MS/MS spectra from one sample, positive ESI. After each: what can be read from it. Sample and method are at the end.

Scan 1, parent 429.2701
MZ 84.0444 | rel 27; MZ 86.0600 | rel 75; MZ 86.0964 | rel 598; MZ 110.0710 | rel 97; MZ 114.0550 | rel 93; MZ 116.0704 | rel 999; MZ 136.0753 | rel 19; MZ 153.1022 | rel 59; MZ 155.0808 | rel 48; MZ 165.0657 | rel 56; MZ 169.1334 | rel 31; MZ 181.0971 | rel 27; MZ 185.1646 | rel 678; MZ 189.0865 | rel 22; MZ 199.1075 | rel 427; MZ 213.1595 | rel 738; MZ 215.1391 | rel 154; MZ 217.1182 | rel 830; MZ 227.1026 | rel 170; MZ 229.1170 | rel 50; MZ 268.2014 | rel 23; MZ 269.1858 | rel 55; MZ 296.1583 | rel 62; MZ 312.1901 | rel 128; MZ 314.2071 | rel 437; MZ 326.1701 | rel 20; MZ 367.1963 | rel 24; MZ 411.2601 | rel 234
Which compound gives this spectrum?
Likely formula C20H36N4O6 ([M+H]+, ion C20H37N4O6+). Elutes at 110 s.
Assigned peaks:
86.0600 C4H8NO+
86.0964 C5H12N+
110.0710 C5H8N3+
114.0550 C5H8NO2+
116.0704 C5H10NO2+
153.1022 C8H13N2O+
155.0808 C7H11N2O2+
165.0657 C8H9N2O2+
185.1646 C10H21N2O+
199.1075 C9H15N2O3+
213.1595 C11H21N2O2+
215.1391 C10H19N2O3+
217.1182 C9H17N2O4+
227.1026 C10H15N2O4+
229.1170 C10H17N2O4+
269.1858 C14H25N2O3+
296.1583 C14H22N3O4+
312.1901 C15H26N3O4+
314.2071 C15H28N3O4+
411.2601 C20H35N4O5+

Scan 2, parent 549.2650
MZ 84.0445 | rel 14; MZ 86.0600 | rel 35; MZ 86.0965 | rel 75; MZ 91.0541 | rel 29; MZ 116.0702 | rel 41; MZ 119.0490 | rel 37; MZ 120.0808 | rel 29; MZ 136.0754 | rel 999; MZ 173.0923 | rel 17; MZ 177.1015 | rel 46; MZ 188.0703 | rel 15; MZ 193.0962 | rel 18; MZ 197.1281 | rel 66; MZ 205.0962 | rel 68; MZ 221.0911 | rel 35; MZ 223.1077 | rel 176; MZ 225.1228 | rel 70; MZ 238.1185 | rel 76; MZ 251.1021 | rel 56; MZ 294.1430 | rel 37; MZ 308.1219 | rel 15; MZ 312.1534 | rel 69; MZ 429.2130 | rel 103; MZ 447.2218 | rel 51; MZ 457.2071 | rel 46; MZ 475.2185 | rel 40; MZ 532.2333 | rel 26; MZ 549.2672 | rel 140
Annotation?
Likely formula C25H36N6O8 ([M+H]+, ion C25H37N6O8+). Class: Polypeptides. Elutes at 123 s.
Assigned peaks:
86.0965 C5H12N+
116.0702 C5H10NO2+
136.0754 C8H10NO+
177.1015 C10H13N2O+
197.1281 C10H17N2O2+
205.0962 C11H13N2O2+
223.1077 C11H15N2O3+
225.1228 C11H17N2O3+
238.1185 C11H16N3O3+
429.2130 C22H29N4O5+
447.2218 C22H31N4O6+
457.2071 C23H29N4O6+
475.2185 C23H31N4O7+
549.2672 C25H37N6O8+ precursor

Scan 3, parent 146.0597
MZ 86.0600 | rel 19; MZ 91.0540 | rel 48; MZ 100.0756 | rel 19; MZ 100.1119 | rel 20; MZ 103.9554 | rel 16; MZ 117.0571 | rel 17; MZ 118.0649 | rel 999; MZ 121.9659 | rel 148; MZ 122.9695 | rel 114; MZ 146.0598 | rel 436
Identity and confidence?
Ion formula C9H8NO+; adduct and structure open. Elutes at 144 s.
Assigned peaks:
91.0540 C7H7+
118.0649 C8H8N+
146.0598 C9H8NO+ precursor

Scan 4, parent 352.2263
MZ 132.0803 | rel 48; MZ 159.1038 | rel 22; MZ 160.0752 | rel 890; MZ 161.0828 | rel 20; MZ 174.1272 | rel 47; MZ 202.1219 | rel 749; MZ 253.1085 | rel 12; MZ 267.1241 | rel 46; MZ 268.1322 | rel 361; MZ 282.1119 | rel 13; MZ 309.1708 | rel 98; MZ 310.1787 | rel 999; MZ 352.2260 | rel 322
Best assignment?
Likely formula C23H29NO2 ([M+H]+, ion C23H30NO2+). Elutes at 276 s.
Assigned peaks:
132.0803 C9H10N+
160.0752 C10H10NO+
174.1272 C12H16N+
202.1219 C13H16NO+
268.1322 C17H18NO2+
310.1787 C20H24NO2+
352.2260 C23H30NO2+ precursor

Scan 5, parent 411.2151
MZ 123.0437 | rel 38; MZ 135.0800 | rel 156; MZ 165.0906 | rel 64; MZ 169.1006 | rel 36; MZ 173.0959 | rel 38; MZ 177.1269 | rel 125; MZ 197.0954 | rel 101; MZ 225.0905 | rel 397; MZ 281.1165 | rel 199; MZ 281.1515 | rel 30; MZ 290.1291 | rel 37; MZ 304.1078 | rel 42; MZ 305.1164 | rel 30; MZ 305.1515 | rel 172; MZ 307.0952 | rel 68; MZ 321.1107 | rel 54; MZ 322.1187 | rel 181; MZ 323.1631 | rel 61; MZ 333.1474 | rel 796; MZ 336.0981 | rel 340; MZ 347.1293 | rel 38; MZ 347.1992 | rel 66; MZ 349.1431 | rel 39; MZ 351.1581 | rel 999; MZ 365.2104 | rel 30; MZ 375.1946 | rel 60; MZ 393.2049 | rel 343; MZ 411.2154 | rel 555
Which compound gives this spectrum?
Ion formula C25H31O5+; adduct and structure open. Elutes at 285 s.
Assigned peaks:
135.0800 C9H11O+
165.0906 C10H13O2+
177.1269 C12H17O+
197.0954 C14H13O+
225.0905 C15H13O2+
281.1165 C18H17O3+
305.1515 C21H21O2+
322.1187 C20H18O4+•
323.1631 C21H23O3+
333.1474 C22H21O3+
347.1992 C24H27O2+
351.1581 C22H23O4+
375.1946 C25H27O3+
393.2049 C25H29O4+
411.2154 C25H31O5+ precursor

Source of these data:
Sample origin: Homo sapiens
Mass spectrometer: Q Exactive
Study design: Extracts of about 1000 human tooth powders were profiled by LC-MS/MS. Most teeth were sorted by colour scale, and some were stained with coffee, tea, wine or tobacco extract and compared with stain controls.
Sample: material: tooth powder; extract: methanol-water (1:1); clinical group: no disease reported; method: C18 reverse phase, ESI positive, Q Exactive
Data set: phase2 1000 teeth
